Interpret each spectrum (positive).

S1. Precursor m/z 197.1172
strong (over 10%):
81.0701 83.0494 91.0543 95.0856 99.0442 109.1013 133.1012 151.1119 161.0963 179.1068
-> Composition C11H17O3+; not identified further. Retention 3.1 min.
Peak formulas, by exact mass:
  81.0701: C6H9+
  83.0494: C5H7O+
  91.0543: C7H7+
  95.0856: C7H11+
  99.0442: C5H7O2+
  109.1013: C8H13+
  151.1119: C10H15O+
  161.0963: C11H13O+
  179.1068: C11H15O2+

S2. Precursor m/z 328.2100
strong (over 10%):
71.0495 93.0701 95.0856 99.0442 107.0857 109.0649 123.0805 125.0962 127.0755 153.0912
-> Composition C17H30NO5+; not identified further. This ion alone may not settle the call. Retention 3.1 min.
Peak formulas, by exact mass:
  71.0495: C4H7O+
  93.0701: C7H9+
  95.0856: C7H11+
  99.0442: C5H7O2+
  107.0857: C8H11+
  109.0649: C7H9O+
  127.0755: C7H11O2+

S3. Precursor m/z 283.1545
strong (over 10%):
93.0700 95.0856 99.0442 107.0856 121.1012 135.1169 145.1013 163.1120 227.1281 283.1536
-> Composition C15H23O5+; not identified further. Retention 3.1 min.
Peak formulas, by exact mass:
  93.0700: C7H9+
  95.0856: C7H11+
  99.0442: C5H7O2+
  107.0856: C8H11+
  135.1169: C10H15+
  145.1013: C11H13+
  163.1120: C11H15O+
  227.1281: C12H19O4+
  283.1536: precursor

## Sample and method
Organism: Homo sapiens
Acquired on: Q Exactive
Preparation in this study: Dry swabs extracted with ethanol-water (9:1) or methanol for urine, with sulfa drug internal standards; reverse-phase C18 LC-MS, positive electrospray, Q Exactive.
Sample metadata: clinical group: healthy; material: oral cavity; extract: ethanol-water (9:1); method: C18 positive ESI, Q Exactive
Project: Amerindians UrbanizationGradient
